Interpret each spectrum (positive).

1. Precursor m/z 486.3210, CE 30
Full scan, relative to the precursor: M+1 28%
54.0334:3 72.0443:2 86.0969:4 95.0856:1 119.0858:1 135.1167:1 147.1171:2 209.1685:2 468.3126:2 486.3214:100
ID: The ion is C29H44NO5+. Elutes at 10.7 min.
Fragment ions: m/z 54.0334 C3H4N+ | m/z 72.0443 C3H6NO+ | m/z 86.0969 C5H12N+ | m/z 95.0856 C7H11+ | m/z 119.0858 C9H11+ | m/z 135.1167 C10H15+ | m/z 147.1171 C11H15+ | m/z 468.3126 C29H42NO4+ (loss of H2O) | m/z 486.3214 C29H44NO5+ (precursor)

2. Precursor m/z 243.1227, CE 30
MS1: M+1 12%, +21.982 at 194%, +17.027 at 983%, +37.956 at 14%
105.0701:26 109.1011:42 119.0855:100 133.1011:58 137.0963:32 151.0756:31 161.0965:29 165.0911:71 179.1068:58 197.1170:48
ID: The ion is C12H19O5+. Elutes at 10.7 min.
Fragment ions: m/z 105.0701 C8H9+ | m/z 109.1011 C8H13+ | m/z 119.0855 C9H11+ | m/z 133.1011 C10H13+ | m/z 137.0963 C9H13O+ | m/z 151.0756 C9H11O2+ (loss of C3H8O3) | m/z 161.0965 C11H13O+ (loss of CH6O4) | m/z 165.0911 C10H13O2+ (loss of C2H6O3) | m/z 179.1068 C11H15O2+ (loss of CH2O2 + H2O) | m/z 197.1170 C11H17O3+ (loss of CH2O2)

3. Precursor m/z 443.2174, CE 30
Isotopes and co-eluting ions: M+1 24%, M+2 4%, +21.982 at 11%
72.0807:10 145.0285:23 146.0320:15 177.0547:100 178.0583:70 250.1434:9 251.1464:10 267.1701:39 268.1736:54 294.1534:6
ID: The ion is C24H31N2O6+. Elutes at 10.8 min.
Fragment ions: m/z 72.0807 C4H10N+ | m/z 145.0285 C9H5O2+ | m/z 177.0547 C10H9O3+ | m/z 250.1434 C14H20NO3+ | m/z 267.1701 C14H23N2O3+

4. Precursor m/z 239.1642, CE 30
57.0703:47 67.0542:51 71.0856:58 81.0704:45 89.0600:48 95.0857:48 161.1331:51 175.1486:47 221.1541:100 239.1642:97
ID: The ion is C14H23O3+. Elutes at 10.8 min.
Fragment ions: m/z 57.0703 C4H9+ | m/z 67.0542 C5H7+ | m/z 71.0856 C5H11+ | m/z 81.0704 C6H9+ | m/z 95.0857 C7H11+ | m/z 161.1331 C12H17+ (loss of C2H6O3) | m/z 175.1486 C13H19+ (loss of CH2O2 + H2O) | m/z 221.1541 C14H21O2+ (loss of H2O) | m/z 239.1642 C14H23O3+ (precursor)
Candidates for C14H22O3 [M+H]+, with the chance of each: 0.19 3,4-Dimethyl-5-pentyl-2-furanpropanoic acid, CCCCCc1oc(CCC(=O)O)c(C)c1C | 0.81 not listed

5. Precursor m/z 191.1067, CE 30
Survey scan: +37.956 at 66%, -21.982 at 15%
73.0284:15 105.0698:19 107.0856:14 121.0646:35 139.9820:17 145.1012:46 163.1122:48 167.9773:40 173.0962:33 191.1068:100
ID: The ion is C12H15O2+. Elutes at 10.5 min.
Fragment ions: m/z 73.0284 C3H5O2+ | m/z 105.0698 C8H9+ (loss of C4H6O2) | m/z 107.0856 C8H11+ (loss of C4H4O2) | m/z 121.0646 C8H9O+ (loss of C4H6O) | m/z 145.1012 C11H13+ (loss of CH2O2) | m/z 163.1122 C11H15O+ (loss of CO) | m/z 173.0962 C12H13O+ (loss of H2O) | m/z 191.1068 C12H15O2+ (precursor)

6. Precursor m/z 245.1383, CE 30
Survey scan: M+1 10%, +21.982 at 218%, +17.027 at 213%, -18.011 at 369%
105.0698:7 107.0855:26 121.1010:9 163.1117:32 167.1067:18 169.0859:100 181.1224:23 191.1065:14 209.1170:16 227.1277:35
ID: C12H21O5+; most likely C12H20O5 as [M+H]+. No structure assigned. Elutes at 10.6 min.
Fragment ions: m/z 105.0698 C8H9+ | m/z 107.0855 C8H11+ | m/z 121.1010 C9H13+ | m/z 163.1117 C11H15O+ (loss of CH6O4) | m/z 167.1067 C10H15O2+ (loss of C2H6O3) | m/z 169.0859 C9H13O3+ (loss of C3H8O2) | m/z 181.1224 C11H17O2+ (loss of CH2O2 + H2O) | m/z 191.1065 C12H15O2+ (loss of 3 H2O) | m/z 209.1170 C12H17O3+ (loss of 2 H2O) | m/z 227.1277 C12H19O4+ (loss of H2O)

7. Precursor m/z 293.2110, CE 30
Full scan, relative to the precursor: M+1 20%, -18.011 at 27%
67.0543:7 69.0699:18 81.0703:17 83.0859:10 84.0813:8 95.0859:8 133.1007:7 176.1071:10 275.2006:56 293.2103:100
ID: Precursor ion composition C18H29O3+; no structure assigned. Elutes at 10.4 min.
Fragment ions: m/z 67.0543 C5H7+ | m/z 69.0699 C5H9+ | m/z 81.0703 C6H9+ | m/z 83.0859 C6H11+ | m/z 95.0859 C7H11+ | m/z 133.1007 C10H13+ | m/z 275.2006 C18H27O2+ (loss of H2O) | m/z 293.2103 C18H29O3+ (precursor)

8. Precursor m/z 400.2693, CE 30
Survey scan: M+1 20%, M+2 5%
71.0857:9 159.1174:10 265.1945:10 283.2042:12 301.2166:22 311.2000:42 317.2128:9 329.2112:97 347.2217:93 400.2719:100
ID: C21H38NO6+; most likely C21H34O6 as [M+NH4]+. No structure assigned. Elutes at 10.7 min.
Fragment ions: m/z 71.0857 C5H11+ | m/z 159.1174 C12H15+ | m/z 265.1945 C20H25+ | m/z 301.2166 C20H29O2+ (loss of CH9NO4) | m/z 311.2000 C21H27O2+ (loss of H11NO4) | m/z 329.2112 C21H29O3+ (loss of H9NO3) | m/z 347.2217 C21H31O4+ (loss of 2 H2O + NH3) | m/z 400.2719 C21H38NO6+ (precursor)

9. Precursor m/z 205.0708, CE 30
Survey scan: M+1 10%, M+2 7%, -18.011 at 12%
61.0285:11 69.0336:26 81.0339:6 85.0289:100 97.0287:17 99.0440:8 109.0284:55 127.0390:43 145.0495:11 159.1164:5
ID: The ion is C8H13O6+. Elutes at 10.8 min.
Fragment ions: m/z 61.0285 C2H5O2+ | m/z 69.0336 C4H5O+ | m/z 81.0339 C5H5O+ | m/z 85.0289 C4H5O2+ | m/z 97.0287 C5H5O2+ | m/z 99.0440 C5H7O2+ | m/z 109.0284 C6H5O2+ (loss of C2H8O4) | m/z 127.0390 C6H7O3+ (loss of C2H6O3) | m/z 145.0495 C6H9O4+ (loss of C2H4O2)

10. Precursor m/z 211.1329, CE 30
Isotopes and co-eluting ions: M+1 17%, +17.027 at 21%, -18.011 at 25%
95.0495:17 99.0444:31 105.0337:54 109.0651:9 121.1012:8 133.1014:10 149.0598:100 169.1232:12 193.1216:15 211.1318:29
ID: The ion is C12H19O3+. Elutes at 10.9 min.
Fragment ions: m/z 95.0495 C6H7O+ | m/z 99.0444 C5H7O2+ | m/z 105.0337 C7H5O+ | m/z 109.0651 C7H9O+ | m/z 121.1012 C9H13+ (loss of C3H6O3) | m/z 133.1014 C10H13+ (loss of C2H6O3) | m/z 149.0598 C9H9O2+ (loss of C3H10O) | m/z 169.1232 C10H17O2+ (loss of C2H2O) | m/z 193.1216 C12H17O2+ (loss of H2O) | m/z 211.1318 C12H19O3+ (precursor)

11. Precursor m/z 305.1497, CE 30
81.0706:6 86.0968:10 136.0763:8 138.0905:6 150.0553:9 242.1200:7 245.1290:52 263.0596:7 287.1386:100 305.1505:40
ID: C16H21N2O4+; most likely C16H20N2O4 as [M+H]+. No structure assigned. Elutes at 10.5 min.
Fragment ions: m/z 81.0706 C6H9+ | m/z 86.0968 C5H12N+ | m/z 136.0763 C8H10NO+ | m/z 138.0905 C8H12NO+ | m/z 150.0553 C8H8NO2+ | m/z 245.1290 C14H17N2O2+ (loss of C2H4O2) | m/z 287.1386 C16H19N2O3+ (loss of H2O) | m/z 305.1505 C16H21N2O4+ (precursor)
Candidates for C16H20N2O4 [M+H]+, with the chance of each: 0.14 CCC1=C(C=C2NC(=O)C(CCC(=O)O)=C2C)NC(=O)C1C | 0.14 CCC1C(=O)NC(C=C2NC(=O)C(CCC(=O)O)=C2C)=C1C | 0.72 not listed

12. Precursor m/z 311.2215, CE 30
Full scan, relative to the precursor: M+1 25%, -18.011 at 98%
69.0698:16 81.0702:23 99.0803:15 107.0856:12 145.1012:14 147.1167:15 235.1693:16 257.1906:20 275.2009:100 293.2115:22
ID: The ion is C18H31O4+. Class: Fatty Acyls. Elutes at 10.4 min.
Fragment ions: m/z 69.0698 C5H9+ | m/z 81.0702 C6H9+ | m/z 99.0803 C6H11O+ | m/z 107.0856 C8H11+ | m/z 145.1012 C11H13+ | m/z 147.1167 C11H15+ | m/z 235.1693 C15H23O2+ (loss of C3H8O2) | m/z 257.1906 C18H25O+ (loss of 3 H2O) | m/z 275.2009 C18H27O2+ (loss of 2 H2O) | m/z 293.2115 C18H29O3+ (loss of H2O)

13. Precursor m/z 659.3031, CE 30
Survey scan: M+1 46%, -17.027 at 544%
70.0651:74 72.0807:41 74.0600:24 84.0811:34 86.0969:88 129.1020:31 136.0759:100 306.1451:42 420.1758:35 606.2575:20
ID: The ion is C31H43N6O10+. Another ion of the same compound would help confirm this. Elutes at 10.5 min.
Fragment ions: m/z 70.0651 C4H8N+ | m/z 72.0807 C4H10N+ | m/z 74.0600 C3H8NO+ | m/z 84.0811 C5H10N+ | m/z 86.0969 C5H12N+ | m/z 129.1020 C6H13N2O+ | m/z 136.0759 C8H10NO+ | m/z 306.1451 C15H20N3O4+ | m/z 606.2575 C31H36N5O8+ (loss of 2 H2O + NH3)

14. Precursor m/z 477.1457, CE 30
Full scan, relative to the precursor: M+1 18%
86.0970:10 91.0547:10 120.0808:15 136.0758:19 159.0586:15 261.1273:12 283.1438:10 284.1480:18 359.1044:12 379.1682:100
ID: C19H30N2O8PS+; most likely C19H29N2O8PS as [M+H]+. No structure assigned. Elutes at 10.8 min.
Fragment ions: m/z 86.0970 C5H12N+ | m/z 91.0547 C7H7+ | m/z 120.0808 C8H10N+ | m/z 136.0758 C8H10NO+ | m/z 159.0586 C6H11N2OS+ | m/z 283.1438 C17H19N2O2+ | m/z 284.1480 C18H22NS+ | m/z 359.1044 C11H24N2O7PS+ | m/z 379.1682 C19H27N2O4S+ (loss of H3PO4)
Candidates for C19H29N2O8PS [M+H]+, with the chance of each: 0.22 CC(C)(COP(=O)(O)O)C(O)C(=O)NCCC(=O)NCCSC(=O)Cc1ccccc1 (in silico) | 0.78 not listed

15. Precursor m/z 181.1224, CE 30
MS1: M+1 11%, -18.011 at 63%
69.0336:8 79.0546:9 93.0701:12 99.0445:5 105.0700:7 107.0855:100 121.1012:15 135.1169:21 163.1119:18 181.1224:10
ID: Tentative: Dihydroactinidiolide (C11H16O2, [M+H]+), CC1(C)CCCC2(C)OC(=O)C=C12, or a close isomer. Elutes at 10.5 min.
Fragment ions: m/z 69.0336 C4H5O+ | m/z 79.0546 C6H7+ | m/z 93.0701 C7H9+ (loss of C4H8O2) | m/z 105.0700 C8H9+ (loss of C3H8O2) | m/z 107.0855 C8H11+ (loss of C3H6O2) | m/z 121.1012 C9H13+ (loss of C2H4O2) | m/z 135.1169 C10H15+ (loss of CH2O2) | m/z 163.1119 C11H15O+ (loss of H2O) | m/z 181.1224 C11H17O2+ (precursor)

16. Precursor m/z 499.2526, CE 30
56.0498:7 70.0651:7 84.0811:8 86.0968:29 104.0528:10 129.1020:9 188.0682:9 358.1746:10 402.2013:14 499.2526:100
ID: C24H36N4NaO6+; most likely C24H36N4O6 as [M+Na]+. No structure assigned. Another ion of the same compound would help confirm this. Elutes at 10.5 min.
Fragment ions: m/z 56.0498 C3H6N+ | m/z 70.0651 C4H8N+ | m/z 84.0811 C5H10N+ | m/z 86.0968 C5H12N+ | m/z 129.1020 C6H13N2O+ | m/z 188.0682 C9H11NNaO2+ | m/z 358.1746 C17H25N3NaO4+ | m/z 499.2526 C24H36N4NaO6+ (precursor)

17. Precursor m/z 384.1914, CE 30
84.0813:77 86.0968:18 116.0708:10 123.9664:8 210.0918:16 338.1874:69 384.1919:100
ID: Best formula C21H25N3O4 as [M+H]+; not identified further. Elutes at 10.5 min.
Fragment ions: m/z 84.0813 C5H10N+ | m/z 86.0968 C5H12N+ | m/z 116.0708 C5H10NO2+ | m/z 210.0918 C14H12NO+ | m/z 338.1874 C20H24N3O2+ (loss of CH2O2) | m/z 384.1919 C21H26N3O4+ (precursor)

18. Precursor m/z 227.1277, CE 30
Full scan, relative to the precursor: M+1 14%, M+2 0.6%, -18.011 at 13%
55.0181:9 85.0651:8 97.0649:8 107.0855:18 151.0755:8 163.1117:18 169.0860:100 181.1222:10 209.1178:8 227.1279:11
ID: The ion is C12H19O4+. Elutes at 10.5 min.
Fragment ions: m/z 55.0181 C3H3O+ | m/z 85.0651 C5H9O+ | m/z 97.0649 C6H9O+ | m/z 107.0855 C8H11+ | m/z 151.0755 C9H11O2+ (loss of C3H8O2) | m/z 163.1117 C11H15O+ (loss of CH2O2 + H2O) | m/z 169.0860 C9H13O3+ (loss of C3H6O) | m/z 181.1222 C11H17O2+ (loss of CH2O2) | m/z 209.1178 C12H17O3+ (loss of H2O) | m/z 227.1279 C12H19O4+ (precursor)

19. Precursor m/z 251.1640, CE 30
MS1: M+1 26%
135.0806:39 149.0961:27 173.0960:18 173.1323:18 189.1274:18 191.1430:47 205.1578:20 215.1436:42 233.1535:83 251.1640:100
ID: The ion is C15H23O3+. Elutes at 10.6 min.
Fragment ions: m/z 135.0806 C9H11O+ | m/z 149.0961 C10H13O+ | m/z 173.0960 C12H13O+ (loss of C3H10O2) | m/z 173.1323 C13H17+ (loss of C2H6O3) | m/z 189.1274 C13H17O+ (loss of C2H6O2) | m/z 191.1430 C13H19O+ (loss of C2H4O2) | m/z 215.1436 C15H19O+ (loss of 2 H2O) | m/z 233.1535 C15H21O2+ (loss of H2O) | m/z 251.1640 C15H23O3+ (precursor)

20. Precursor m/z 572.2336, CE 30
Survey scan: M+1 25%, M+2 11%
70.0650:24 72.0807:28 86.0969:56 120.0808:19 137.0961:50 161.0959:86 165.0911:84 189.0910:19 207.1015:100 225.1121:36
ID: The ion is C26H38NO13+. Elutes at 10.6 min.
Fragment ions: m/z 137.0961 C9H13O+ | m/z 161.0959 C11H13O+ | m/z 165.0911 C10H13O2+ | m/z 189.0910 C12H13O2+ | m/z 207.1015 C12H15O3+ | m/z 225.1121 C12H17O4+

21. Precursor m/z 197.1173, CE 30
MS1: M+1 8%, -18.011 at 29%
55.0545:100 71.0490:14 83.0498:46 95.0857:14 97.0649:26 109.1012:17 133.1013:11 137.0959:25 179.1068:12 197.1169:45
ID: The ion is C11H17O3+. Elutes at 10.7 min.
Fragment ions: m/z 55.0545 C4H7+ | m/z 71.0490 C4H7O+ | m/z 83.0498 C5H7O+ | m/z 95.0857 C7H11+ | m/z 97.0649 C6H9O+ | m/z 109.1012 C8H13+ (loss of C3H4O3) | m/z 133.1013 C10H13+ (loss of CH2O2 + H2O) | m/z 137.0959 C9H13O+ (loss of C2H4O2) | m/z 179.1068 C11H15O2+ (loss of H2O) | m/z 197.1169 C11H17O3+ (precursor)

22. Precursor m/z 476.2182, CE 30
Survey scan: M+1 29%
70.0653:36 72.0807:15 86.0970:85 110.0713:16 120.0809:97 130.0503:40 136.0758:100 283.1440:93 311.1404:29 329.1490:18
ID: C27H30N3O5+; most likely C27H29N3O5 as [M+H]+. No structure assigned. Elutes at 10.9 min.
Fragment ions: m/z 70.0653 C4H8N+ | m/z 72.0807 C4H10N+ | m/z 86.0970 C5H12N+ | m/z 110.0713 C5H8N3+ | m/z 120.0809 C8H10N+ | m/z 130.0503 C5H8NO3+ | m/z 136.0758 C8H10NO+ | m/z 283.1440 C17H19N2O2+ | m/z 311.1404 C18H19N2O3+ | m/z 329.1490 C18H21N2O4+
Candidates for C27H29N3O5 [M+H]+, with the chance of each: 0.49 Phe-Tyr-Phe, NC(Cc1ccccc1)C(=O)NC(Cc1ccc(O)cc1)C(=O)NC(Cc1ccccc1)C(=O)O | 0.13 Tyr-Phe-Phe, NC(Cc1ccc(O)cc1)C(=O)NC(Cc1ccccc1)C(=O)NC(Cc1ccccc1)C(=O)O | 0.11 Phe-Phe-Tyr, NC(Cc1ccccc1)C(=O)NC(Cc1ccccc1)C(=O)NC(Cc1ccc(O)cc1)C(=O)O | 0.27 not listed

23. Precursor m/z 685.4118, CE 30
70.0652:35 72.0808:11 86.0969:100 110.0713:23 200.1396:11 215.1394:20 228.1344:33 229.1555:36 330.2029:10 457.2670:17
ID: C32H57N6O10+; most likely C32H56N6O10 as [M+H]+. No structure assigned. Elutes at 10.4 min.
Fragment ions: m/z 70.0652 C4H8N+ | m/z 72.0808 C4H10N+ | m/z 86.0969 C5H12N+ | m/z 110.0713 C5H8N3+ | m/z 200.1396 C9H18N3O2+ | m/z 215.1394 C10H19N2O3+ | m/z 228.1344 C10H18N3O3+ | m/z 229.1555 C11H21N2O3+ | m/z 330.2029 C15H28N3O5+ | m/z 457.2670 C21H37N4O7+

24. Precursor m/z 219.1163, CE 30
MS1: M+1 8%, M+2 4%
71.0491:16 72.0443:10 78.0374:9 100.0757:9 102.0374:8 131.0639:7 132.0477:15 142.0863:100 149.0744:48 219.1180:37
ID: The ion is C9H19N2O2S+. Possibly formed in the source. Elutes at 10.7 min.
Fragment ions: m/z 71.0491 C4H7O+ | m/z 72.0443 C3H6NO+ | m/z 78.0374 C2H8NS+ | m/z 100.0757 C5H10NO+ | m/z 102.0374 C4H8NS+ | m/z 131.0639 C5H11N2S+ (loss of C4H8O2) | m/z 132.0477 C5H10NOS+ (loss of C4H9NO) | m/z 142.0863 C7H12NO2+ (loss of C2H7NS) | m/z 149.0744 C5H13N2OS+ (loss of C4H6O) | m/z 219.1180 C9H19N2O2S+ (precursor)

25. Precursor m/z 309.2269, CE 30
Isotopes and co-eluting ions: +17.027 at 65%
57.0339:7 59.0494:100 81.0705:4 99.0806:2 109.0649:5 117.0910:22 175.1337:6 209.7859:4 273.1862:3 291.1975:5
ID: The ion is C15H33O6+. Elutes at 10.8 min.
Fragment ions: m/z 57.0339 C3H5O+ | m/z 59.0494 C3H7O+ | m/z 109.0649 C7H9O+ | m/z 117.0910 C6H13O2+ | m/z 175.1337 C9H19O3+

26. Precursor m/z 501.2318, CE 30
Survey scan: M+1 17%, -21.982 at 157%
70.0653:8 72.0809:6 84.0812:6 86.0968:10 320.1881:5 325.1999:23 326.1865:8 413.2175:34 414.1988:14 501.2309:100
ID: The ion is C23H34N4NaO7+. Class: Carboxylic acids and derivatives. Another ion of the same compound would help confirm this. Elutes at 10.8 min.
Fragment ions: m/z 70.0653 C4H8N+ | m/z 72.0809 C4H10N+ | m/z 84.0812 C5H10N+ | m/z 86.0968 C5H12N+ | m/z 320.1881 C21H24N2O+• | m/z 325.1999 C17H26N4NaO+ | m/z 326.1865 C19H24N3O2+ | m/z 501.2309 C23H34N4NaO7+ (precursor)

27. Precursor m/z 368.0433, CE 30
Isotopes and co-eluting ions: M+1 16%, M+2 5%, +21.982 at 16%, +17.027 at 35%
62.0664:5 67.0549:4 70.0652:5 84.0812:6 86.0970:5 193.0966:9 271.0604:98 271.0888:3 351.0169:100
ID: The ion is C15H14NO8S+. Elutes at 10.6 min.
Fragment ions: m/z 67.0549 C5H7+ | m/z 271.0604 C15H11O5+ (loss of H3NO3S) | m/z 351.0169 C15H11O8S+ (loss of NH3)

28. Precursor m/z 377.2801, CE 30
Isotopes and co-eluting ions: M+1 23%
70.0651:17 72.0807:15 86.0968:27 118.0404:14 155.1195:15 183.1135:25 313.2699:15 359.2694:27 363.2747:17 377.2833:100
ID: No annotation. Elutes at 10.7 min.

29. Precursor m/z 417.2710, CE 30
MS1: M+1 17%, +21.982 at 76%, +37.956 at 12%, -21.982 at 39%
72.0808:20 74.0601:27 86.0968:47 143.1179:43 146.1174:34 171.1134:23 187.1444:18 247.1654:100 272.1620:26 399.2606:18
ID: C19H37N4O6+; most likely C19H36N4O6 as [M+H]+. No structure assigned. Elutes at 10.7 min.
Fragment ions: m/z 72.0808 C4H10N+ | m/z 74.0601 C3H8NO+ | m/z 86.0968 C5H12N+ | m/z 143.1179 C7H15N2O+ | m/z 146.1174 C7H16NO2+ | m/z 171.1134 C8H15N2O2+ | m/z 187.1444 C9H19N2O2+ | m/z 247.1654 C11H23N2O4+ | m/z 399.2606 C19H35N4O5+ (loss of H2O)

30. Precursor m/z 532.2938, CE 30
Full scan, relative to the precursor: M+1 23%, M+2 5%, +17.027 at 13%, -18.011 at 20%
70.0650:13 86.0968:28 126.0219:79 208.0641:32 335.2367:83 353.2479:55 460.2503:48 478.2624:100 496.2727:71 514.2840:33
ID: C26H46NO8S+; most likely C26H45NO8S as [M+H]+. No structure assigned. Elutes at 10.6 min.
Fragment ions: m/z 70.0650 C4H8N+ | m/z 86.0968 C5H12N+ | m/z 126.0219 C2H8NO3S+ | m/z 208.0641 C7H14NO4S+ | m/z 335.2367 C24H31O+ | m/z 353.2479 C24H33O2+ | m/z 460.2503 C26H38NO4S+ (loss of H8O4) | m/z 478.2624 C26H40NO5S+ (loss of 3 H2O) | m/z 496.2727 C26H42NO6S+ (loss of 2 H2O) | m/z 514.2840 C26H44NO7S+ (loss of H2O)
Candidates for C26H45NO8S [M+H]+, with the chance of each: 0.09 CC(CCC(=O)NCCS(=O)(=O)O)C1CCC2C3C(O)CC4C(O)C(O)CCC4(C)C3CC(O)C12C | 0.05 CC(CCC(=O)NCCS(=O)(=O)O)C1CCC2(O)C3C(O)CC4CC(O)CC(O)C4(C)C3CCC12C | 0.05 CC(CC(O)C(=O)NCCS(=O)(=O)O)C1CC(O)C2C3C(O)CC4CC(O)CCC4(C)C3CCC12C | 0.03 CC(CCC(=O)NCCS(=O)(=O)O)C1CCC2C3C(O)C(O)C4CC(O)CCC4(C)C3CC(O)C12C (in silico) | 0.78 not listed

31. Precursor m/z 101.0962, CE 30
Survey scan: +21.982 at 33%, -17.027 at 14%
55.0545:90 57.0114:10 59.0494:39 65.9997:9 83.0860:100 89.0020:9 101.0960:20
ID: C6H13O+; most likely C6H12O as [M+H]+. No structure assigned. Elutes at 10.8 min.
Fragment ions: m/z 55.0545 C4H7+ (loss of C2H6O) | m/z 59.0494 C3H7O+ (loss of C3H6) | m/z 83.0860 C6H11+ (loss of H2O) | m/z 101.0960 C6H13O+ (precursor)
Candidates for C6H12O [M+H]+, with the chance of each: 0.12 Ethyl isopropyl ketone, CCC(=O)C(C)C | 0.03 Methyl isobutyl ketone, CC(=O)CC(C)C | 0.85 not listed

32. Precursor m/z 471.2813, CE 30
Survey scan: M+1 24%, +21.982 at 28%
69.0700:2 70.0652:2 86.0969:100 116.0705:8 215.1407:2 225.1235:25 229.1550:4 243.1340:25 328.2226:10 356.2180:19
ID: C22H39N4O7+; most likely C22H38N4O7 as [M+H]+. No structure assigned. Elutes at 10.5 min.
Fragment ions: m/z 86.0969 C5H12N+ | m/z 116.0705 C5H10NO2+ | m/z 225.1235 C11H17N2O3+ | m/z 229.1550 C11H21N2O3+ | m/z 243.1340 C11H19N2O4+ | m/z 328.2226 C16H30N3O4+ | m/z 356.2180 C17H30N3O5+

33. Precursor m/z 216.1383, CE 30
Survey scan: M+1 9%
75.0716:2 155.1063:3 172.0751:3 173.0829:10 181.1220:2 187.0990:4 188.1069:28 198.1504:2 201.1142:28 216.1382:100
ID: C14H18NO+; most likely C14H17NO as [M+H]+. No structure assigned. Elutes at 10.6 min.
Fragment ions: m/z 172.0751 C11H10NO+ (loss of C3H8) | m/z 173.0829 C11H11NO+• | m/z 187.0990 C12H13NO+• | m/z 188.1069 C12H14NO+ (loss of C2H4) | m/z 201.1142 C13H15NO+• | m/z 216.1382 C14H18NO+ (precursor)
Candidates for C14H17NO [M+H]+, with the chance of each: 0.07 1-(4-ethoxyphenyl)-2,5-dimethylpyrrole, CCOc1ccc(-n2c(C)ccc2C)cc1 | 0.03 6-ethoxy-N,N-dimethylnaphthalen-1-amine, CCOc1ccc2c(N(C)C)cccc2c1 | 0.90 not listed

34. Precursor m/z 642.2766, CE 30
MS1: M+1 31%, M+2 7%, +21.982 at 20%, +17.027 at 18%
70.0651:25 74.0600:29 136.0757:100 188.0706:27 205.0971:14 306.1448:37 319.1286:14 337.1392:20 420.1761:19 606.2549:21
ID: C31H40N5O10+; most likely C31H39N5O10 as [M+H]+. No structure assigned. Class: Carboxylic acids and derivatives. Elutes at 10.5 min.
Fragment ions: m/z 70.0651 C4H8N+ | m/z 74.0600 C3H8NO+ | m/z 136.0757 C8H10NO+ | m/z 188.0706 C11H10NO2+ | m/z 205.0971 C11H13N2O2+ | m/z 306.1448 C15H20N3O4+ | m/z 319.1286 C16H19N2O5+ | m/z 337.1392 C16H21N2O6+ | m/z 420.1761 C20H26N3O7+ | m/z 606.2549 C31H36N5O8+ (loss of 2 H2O)
Candidates for C31H39N5O10 [M+H]+, with the chance of each: 0.21 CC(O)C(=O)NC(C(=O)NC(Cc1ccc(O)cc1)C(=O)NC(C(=O)NC(Cc1c[nH]c2ccccc12)C(=O)O)C(C)O)C(C)O (in silico) | 0.79 not listed

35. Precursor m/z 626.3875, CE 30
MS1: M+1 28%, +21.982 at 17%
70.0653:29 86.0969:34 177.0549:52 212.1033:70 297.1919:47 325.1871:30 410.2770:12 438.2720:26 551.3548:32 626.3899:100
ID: C29H52N7O8+; most likely C29H51N7O8 as [M+H]+. No structure assigned. Elutes at 10.4 min.
Fragment ions: m/z 70.0653 C4H8N+ | m/z 86.0969 C5H12N+ | m/z 177.0549 C10H9O3+ | m/z 212.1033 C9H14N3O3+ | m/z 410.2770 C20H36N5O4+ | m/z 438.2720 C21H36N5O5+ | m/z 551.3548 C27H47N6O6+ (loss of C2H5NO2) | m/z 626.3899 C29H52N7O8+ (precursor)

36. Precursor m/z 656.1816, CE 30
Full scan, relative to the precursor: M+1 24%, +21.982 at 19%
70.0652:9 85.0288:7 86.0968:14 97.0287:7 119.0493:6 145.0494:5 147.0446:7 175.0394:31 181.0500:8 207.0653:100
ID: Ion formula probably C28H34NO17+. Elutes at 10.9 min.
Fragment ions: m/z 85.0288 C4H5O2+ | m/z 97.0287 C5H5O2+ | m/z 119.0493 C8H7O+ | m/z 145.0494 C6H9O4+ | m/z 147.0446 C9H7O2+ | m/z 175.0394 C10H7O3+ | m/z 181.0500 C9H9O4+ | m/z 207.0653 C11H11O4+

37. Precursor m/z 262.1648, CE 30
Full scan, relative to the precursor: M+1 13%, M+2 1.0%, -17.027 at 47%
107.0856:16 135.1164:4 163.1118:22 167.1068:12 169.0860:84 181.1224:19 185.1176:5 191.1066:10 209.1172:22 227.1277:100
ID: C12H24NO5+; most likely C12H20O5 as [M+NH4]+. No structure assigned. Elutes at 10.6 min.
Fragment ions: m/z 107.0856 C8H11+ | m/z 163.1118 C11H15O+ (loss of CH9NO4) | m/z 167.1068 C10H15O2+ (loss of C2H9NO3) | m/z 169.0860 C9H13O3+ (loss of C3H11NO2) | m/z 181.1224 C11H17O2+ (loss of CH7NO3) | m/z 185.1176 C10H17O3+ (loss of C2H7NO2) | m/z 191.1066 C12H15O2+ (loss of H9NO3) | m/z 209.1172 C12H17O3+ (loss of 2 H2O + NH3) | m/z 227.1277 C12H19O4+ (loss of H2O + NH3)

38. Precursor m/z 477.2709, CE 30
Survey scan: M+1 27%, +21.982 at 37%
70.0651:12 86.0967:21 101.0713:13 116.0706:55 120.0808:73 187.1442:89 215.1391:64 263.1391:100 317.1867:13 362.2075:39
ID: C24H37N4O6+; most likely C24H36N4O6 as [M+H]+. No structure assigned. Elutes at 10.5 min.
Fragment ions: m/z 70.0651 C4H8N+ | m/z 86.0967 C5H12N+ | m/z 101.0713 C4H9N2O+ | m/z 116.0706 C5H10NO2+ | m/z 120.0808 C8H10N+ | m/z 187.1442 C9H19N2O2+ | m/z 215.1391 C10H19N2O3+ | m/z 263.1391 C14H19N2O3+ | m/z 317.1867 C18H25N2O3+ | m/z 362.2075 C19H28N3O4+
Candidates for C24H36N4O6 [M+H]+, with the chance of each: 0.19 CCC(C)C(NC(=O)C(N)C(C)O)C(=O)NC(Cc1ccccc1)C(=O)N1CCCC1C(=O)O (in silico) | 0.03 CC(C)CC(NC(=O)C(N)C(C)O)C(=O)NC(Cc1ccccc1)C(=O)N1CCCC1C(=O)O (in silico) | 0.78 not listed

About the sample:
MS platform: Thermo Q Exactive Orbitrap
Study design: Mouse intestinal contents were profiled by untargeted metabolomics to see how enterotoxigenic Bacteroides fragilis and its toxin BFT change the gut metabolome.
Run type: pooled QC
This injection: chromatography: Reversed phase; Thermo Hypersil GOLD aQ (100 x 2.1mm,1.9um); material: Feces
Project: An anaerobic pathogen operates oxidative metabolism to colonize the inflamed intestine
